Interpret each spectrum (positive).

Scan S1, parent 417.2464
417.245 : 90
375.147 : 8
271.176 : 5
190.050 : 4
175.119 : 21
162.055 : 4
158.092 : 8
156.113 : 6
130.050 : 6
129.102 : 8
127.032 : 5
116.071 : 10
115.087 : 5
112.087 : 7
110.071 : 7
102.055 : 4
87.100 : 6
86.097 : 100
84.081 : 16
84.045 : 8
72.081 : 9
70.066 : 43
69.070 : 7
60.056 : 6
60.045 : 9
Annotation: Ion C17H33N6O6+, likely [M+H]+ of C17H32N6O6; structure open. Class: Polypeptides. Estimated probability 0.98. Observed at 52 s.
Annotated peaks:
- 60.045 C2H6NO+
- 69.070 C5H9+
- 70.066 C4H8N+
- 72.081 C4H10N+
- 84.045 C4H6NO+
- 84.081 C5H10N+
- 86.097 C5H12N+
- 102.055 C4H8NO2+
- 110.071 C5H8N3+
- 112.087 C5H10N3+
- 115.087 C5H11N2O+
- 116.071 C5H10NO2+
- 129.102 C6H13N2O+
- 130.050 C5H8NO3+
- 156.113 C7H14N3O+
- 158.092 C6H12N3O2+
- 162.055 C9H8NO2+
- 175.119 C6H15N4O2+
- 190.050 C10H8NO3+
- 417.245 C17H33N6O6+ (precursor)

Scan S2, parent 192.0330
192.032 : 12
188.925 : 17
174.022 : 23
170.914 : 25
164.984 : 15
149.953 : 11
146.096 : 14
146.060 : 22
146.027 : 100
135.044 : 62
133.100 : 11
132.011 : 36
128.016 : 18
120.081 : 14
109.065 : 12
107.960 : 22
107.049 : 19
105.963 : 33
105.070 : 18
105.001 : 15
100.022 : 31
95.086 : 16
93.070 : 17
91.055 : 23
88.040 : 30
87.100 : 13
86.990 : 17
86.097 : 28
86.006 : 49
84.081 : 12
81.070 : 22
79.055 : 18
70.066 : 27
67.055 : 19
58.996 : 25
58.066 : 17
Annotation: Ion C6H10NO4S+, likely [M+H]+ of C6H9NO4S; structure open. Estimated probability 0.94. Observed at 53 s.
Annotated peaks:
- 58.066 C3H8N+
- 58.996 C2H3S+
- 67.055 C5H7+
- 70.066 C4H8N+
- 79.055 C6H7+
- 81.070 C6H9+
- 84.081 C5H10N+
- 86.006 C3H4NS+
- 86.990 C3H3OS+
- 88.040 C3H6NO2+
- 100.022 C4H6NS+
- 105.001 C3H5O2S+
- 128.016 C5H6NOS+
- 132.011 C4H6NO2S+
- 146.027 C5H8NO2S+
- 174.022 C6H8NO3S+
- 192.032 C6H10NO4S+ (precursor)
Possible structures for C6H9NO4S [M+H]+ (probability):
- 2-(carboxymethyl)-1,3-thiazolidine-4-carboxylic acid, O=C(O)CC1NC(C(=O)O)CS1 (0.40)
- 2-methyl-1,3-thiazolidine-2,4-dicarboxylic acid, CC1(C(=O)O)NC(C(=O)O)CS1 (0.19)
- none of these (0.41)

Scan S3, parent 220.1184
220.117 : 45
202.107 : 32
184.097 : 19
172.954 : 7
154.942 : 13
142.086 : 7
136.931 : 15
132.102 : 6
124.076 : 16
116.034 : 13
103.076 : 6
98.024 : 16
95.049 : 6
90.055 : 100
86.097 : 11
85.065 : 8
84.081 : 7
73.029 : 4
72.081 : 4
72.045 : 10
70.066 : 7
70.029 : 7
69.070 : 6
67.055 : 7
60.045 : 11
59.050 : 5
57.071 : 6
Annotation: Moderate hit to pantothenic acid, OCC(C)(C)C(O)C(=O)NCCC(=O)O; C9H17NO5 as [M+H]+. The formula is firmer than the structure. Observed at 54 s.
Annotated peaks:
- 57.071 C4H9+
- 59.050 C3H7O+
- 67.055 C5H7+
- 69.070 C5H9+
- 70.029 C3H4NO+
- 72.045 C3H6NO+
- 73.029 C3H5O2+
- 85.065 C5H9O+
- 86.097 C5H12N+
- 90.055 C3H8NO2+
- 95.049 C6H7O+
- 98.024 C4H4NO2+
- 103.076 C5H11O2+
- 116.034 C4H6NO3+
- 124.076 C7H10NO+
- 142.086 C7H12NO2+
- 184.097 C9H14NO3+
- 202.107 C9H16NO4+
- 220.117 C9H18NO5+ (precursor)

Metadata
Organism or sample type: Mus musculus
Mass spectrometer: Q Exactive Plus
This injection: material: large intestine tissue; health: uninfected; time: 10 days of treatment; treatment: none (uninfected); intestine segment position: B
Data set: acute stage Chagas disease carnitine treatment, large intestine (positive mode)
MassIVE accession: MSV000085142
